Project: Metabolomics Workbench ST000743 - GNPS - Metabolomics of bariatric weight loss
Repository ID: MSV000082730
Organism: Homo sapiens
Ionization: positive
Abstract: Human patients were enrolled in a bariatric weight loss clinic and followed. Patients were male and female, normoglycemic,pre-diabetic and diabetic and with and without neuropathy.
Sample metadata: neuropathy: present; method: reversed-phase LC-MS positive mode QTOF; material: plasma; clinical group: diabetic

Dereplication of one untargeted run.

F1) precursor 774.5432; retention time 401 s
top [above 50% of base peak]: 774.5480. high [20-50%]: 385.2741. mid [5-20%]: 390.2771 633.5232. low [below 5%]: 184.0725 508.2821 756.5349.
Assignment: The ion is C45H77NO7P+. Estimated probability 1.00.
Fragment ions: 184.0725 = C5H15NO4P+; 385.2741 = C25H37O3+; 508.2821 = C27H43NO6P+; 633.5232 = C43H69O3+ loss of C2H8NO4P; 774.5480 = C45H77NO7P+ (precursor)

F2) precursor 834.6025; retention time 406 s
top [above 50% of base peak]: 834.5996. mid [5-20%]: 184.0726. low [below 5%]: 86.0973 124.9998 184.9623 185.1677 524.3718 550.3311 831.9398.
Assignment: Fragments are those of a phosphatidylcholine. Mass fits PC 40:6, C48H84NO8P, as [M+H]+.
Fragment ions: 86.0973 = C5H12N+; 124.9998 = C2H6O4P+; 184.0726 = C5H15NO4P+; 834.5996 = C48H85NO8P+ (precursor)

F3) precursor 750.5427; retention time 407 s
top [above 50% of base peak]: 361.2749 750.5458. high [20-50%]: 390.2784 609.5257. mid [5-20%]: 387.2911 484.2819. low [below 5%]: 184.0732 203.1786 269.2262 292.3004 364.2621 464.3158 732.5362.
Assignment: Ion C43H77NO7P+, likely [M+H]+ of C43H76NO7P; structure open. Likely class: Glycerophospholipids. Estimated probability 0.99.
Fragment ions: 184.0732 = C5H15NO4P+; 203.1786 = C15H23+; 269.2262 = C20H29+; 361.2749 = C23H37O3+; 387.2911 = C25H39O3+; 484.2819 = C25H43NO6P+; 609.5257 = C41H69O3+ loss of C2H8NO4P; 732.5362 = C43H75NO6P+ loss of H2O; 750.5458 = C43H77NO7P+ (precursor)

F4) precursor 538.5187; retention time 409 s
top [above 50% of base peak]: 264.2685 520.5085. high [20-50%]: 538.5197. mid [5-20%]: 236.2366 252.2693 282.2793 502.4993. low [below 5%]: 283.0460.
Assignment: Fragments are those of a ceramide. Mass fits Cer 18:1;O2/16:0, C34H67NO3, as [M+H]+. Double-bond positions are not determined.
Fragment ions: 236.2366 = C16H30N+; 252.2693 = C17H34N+; 264.2685 = C18H34N+; 282.2793 = C18H36NO+; 502.4993 = C34H64NO+ loss of 2 H2O; 520.5085 = C34H66NO2+ loss of H2O; 538.5197 = C34H68NO3+ (precursor)

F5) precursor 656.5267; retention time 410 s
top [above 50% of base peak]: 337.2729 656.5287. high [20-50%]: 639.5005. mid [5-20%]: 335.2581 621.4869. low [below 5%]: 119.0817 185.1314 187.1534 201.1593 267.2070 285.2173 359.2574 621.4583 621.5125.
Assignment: Fragments are those of a diacylglycerol. Mass fits DG 18:2_20:5, C41H66O5, as [M+NH4]+.
Fragment ions: 185.1314 = C14H17+; 335.2581 = C21H35O3+; 337.2729 = C21H37O3+; 359.2574 = C23H35O3+; 621.4869 = C41H65O4+ loss of H2O + NH3; 639.5005 = C41H67O5+ loss of NH3; 656.5287 = C41H70NO5+ (precursor)

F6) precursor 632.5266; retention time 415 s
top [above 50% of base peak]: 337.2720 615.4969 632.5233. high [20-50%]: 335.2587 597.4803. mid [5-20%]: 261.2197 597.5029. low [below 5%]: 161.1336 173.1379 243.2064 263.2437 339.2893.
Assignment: Ion C39H70NO5+, likely [M+NH4]+ of C39H66O5; structure open. Likely class: Glycerolipids. Estimated probability 0.98.
Fragment ions: 261.2197 = C18H29O+; 335.2587 = C21H35O3+; 337.2720 = C21H37O3+; 339.2893 = C21H39O3+; 615.4969 = C39H67O5+ loss of NH3; 632.5233 = C39H70NO5+ (precursor)

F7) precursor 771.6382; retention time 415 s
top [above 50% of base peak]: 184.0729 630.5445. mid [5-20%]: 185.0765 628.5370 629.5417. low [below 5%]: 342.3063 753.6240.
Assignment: sphingomyelin; SM 39:2;O2; C44H87N2O6P; [M+H]+.
Fragment ions: 184.0729 = C5H15NO4P+

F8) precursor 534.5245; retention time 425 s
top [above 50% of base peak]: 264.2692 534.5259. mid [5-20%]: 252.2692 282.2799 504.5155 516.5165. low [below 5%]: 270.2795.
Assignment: The ion is C35H68NO2+. Likely class: Sphingolipids. Estimated probability 1.00.
Fragment ions: 252.2692 = C17H34N+; 264.2692 = C18H34N+; 282.2799 = C18H36NO+; 504.5155 = C34H66NO+ loss of CH2O; 516.5165 = C35H66NO+ loss of H2O; 534.5259 = C35H68NO2+ (precursor)

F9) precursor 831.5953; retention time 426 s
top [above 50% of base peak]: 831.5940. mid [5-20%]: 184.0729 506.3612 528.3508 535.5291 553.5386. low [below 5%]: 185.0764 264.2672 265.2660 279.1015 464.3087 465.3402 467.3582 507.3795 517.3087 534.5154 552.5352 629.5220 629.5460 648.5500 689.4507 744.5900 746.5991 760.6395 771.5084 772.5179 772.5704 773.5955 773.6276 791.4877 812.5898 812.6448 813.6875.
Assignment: No confident match or formula.

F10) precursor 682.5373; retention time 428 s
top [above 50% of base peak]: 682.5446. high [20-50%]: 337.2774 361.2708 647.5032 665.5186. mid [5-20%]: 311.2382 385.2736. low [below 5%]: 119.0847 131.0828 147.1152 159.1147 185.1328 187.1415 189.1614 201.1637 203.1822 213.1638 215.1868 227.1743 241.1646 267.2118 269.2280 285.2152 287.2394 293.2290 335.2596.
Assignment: The ion is C43H72NO5+. Estimated probability 1.00.
Fragment ions: 267.2118 = C20H27+; 269.2280 = C20H29+; 311.2382 = C22H31O+; 335.2596 = C21H35O3+; 337.2774 = C24H35N+•; 385.2736 = C25H37O3+; 647.5032 = C43H67O4+ loss of H2O + NH3; 682.5446 = C43H72NO5+ (precursor)

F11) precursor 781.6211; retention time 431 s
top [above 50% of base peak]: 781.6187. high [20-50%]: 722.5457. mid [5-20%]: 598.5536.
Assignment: Ion C43H87N2NaO6P+, likely [M+Na]+ of C43H87N2O6P; structure open. Estimated probability 0.90.
Fragment ions: 722.5457 = C40H78NNaO6P+ loss of C3H9N; 781.6187 = C43H87N2NaO6P+ (precursor)

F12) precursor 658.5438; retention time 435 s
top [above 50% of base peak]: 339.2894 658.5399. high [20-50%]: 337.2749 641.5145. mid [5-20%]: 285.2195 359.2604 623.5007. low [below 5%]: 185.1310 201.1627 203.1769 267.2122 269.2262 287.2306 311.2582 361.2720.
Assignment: DG 38:6, C41H68O5, [M+NH4]+; diacylglycerol by its class-specific fragments. Sum composition; the individual chains are not resolved.
Fragment ions: 201.1627 = C15H21+; 267.2122 = C20H27+; 269.2262 = C20H29+; 285.2195 = C20H29O+; 311.2582 = C19H35O3+; 337.2749 = C21H37O3+; 339.2894 = C21H39O3+; 361.2720 = C23H37O3+; 623.5007 = C41H67O4+ loss of H2O + NH3; 641.5145 = C41H69O5+ loss of NH3; 658.5399 = C41H72NO5+ (precursor)

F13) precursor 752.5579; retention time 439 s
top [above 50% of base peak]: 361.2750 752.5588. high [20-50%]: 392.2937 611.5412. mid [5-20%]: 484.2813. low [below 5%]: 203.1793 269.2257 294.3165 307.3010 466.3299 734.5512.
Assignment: [M+H]+ of PE O-38:5, C43H78NO7P. Estimated probability 0.99.
Fragment ions: 203.1793 = C15H23+; 294.3165 = C20H40N+; 307.3010 = C21H39O+; 361.2750 = C23H37O3+; 484.2813 = C25H43NO6P+; 611.5412 = C41H71O3+ loss of C2H8NO4P; 734.5512 = C43H77NO6P+ loss of H2O; 752.5588 = C43H79NO7P+ (precursor)

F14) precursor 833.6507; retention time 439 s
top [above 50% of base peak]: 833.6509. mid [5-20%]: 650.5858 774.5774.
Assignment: [M+Na]+ of SM 42:3;O2, C47H91N2O6P. Estimated probability 1.00.
Fragment ions: 774.5774 = C44H82NNaO6P+ loss of C3H9N; 833.6509 = C47H91N2NaO6P+ (precursor)

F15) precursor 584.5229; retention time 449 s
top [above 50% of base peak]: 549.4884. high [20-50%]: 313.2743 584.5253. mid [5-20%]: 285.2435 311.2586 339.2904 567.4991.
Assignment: DG 32:1, C35H66O5, [M+NH4]+; diacylglycerol by its class-specific fragments. Only the total of carbons and double bonds is known.
Fragment ions: 285.2435 = C17H33O3+; 311.2586 = C19H35O3+; 313.2743 = C19H37O3+; 339.2904 = C21H39O3+; 549.4884 = C35H65O4+ loss of H2O + NH3; 567.4991 = C35H67O5+ loss of NH3; 584.5253 = C35H70NO5+ (precursor)

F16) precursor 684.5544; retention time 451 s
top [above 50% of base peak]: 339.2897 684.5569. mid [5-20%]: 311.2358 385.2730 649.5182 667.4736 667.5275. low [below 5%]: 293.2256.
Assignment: Ion C43H74NO5+, likely [M+NH4]+ of C43H70O5; structure open. Estimated probability 0.99.
Fragment ions: 293.2256 = C22H29+; 311.2358 = C22H31O+; 339.2897 = C21H39O3+; 385.2730 = C25H37O3+; 649.5182 = C43H69O4+ loss of H2O + NH3; 667.5275 = C43H71O5+ loss of NH3; 684.5569 = C43H74NO5+ (precursor)

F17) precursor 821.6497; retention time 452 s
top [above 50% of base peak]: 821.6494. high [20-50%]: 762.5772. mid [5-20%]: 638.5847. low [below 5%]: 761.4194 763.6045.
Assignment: Ion C46H91N2NaO6P+, likely [M+Na]+ of C46H91N2O6P; structure open. Estimated probability 0.99.
Fragment ions: 762.5772 = C43H82NNaO6P+ loss of C3H9N; 763.6045 = C43H85N2NaO5P+ loss of C3H6O; 821.6494 = C46H91N2NaO6P+ (precursor)

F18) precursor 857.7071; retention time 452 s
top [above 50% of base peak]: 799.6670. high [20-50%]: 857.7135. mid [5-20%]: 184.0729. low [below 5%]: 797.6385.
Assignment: No confident match or formula.
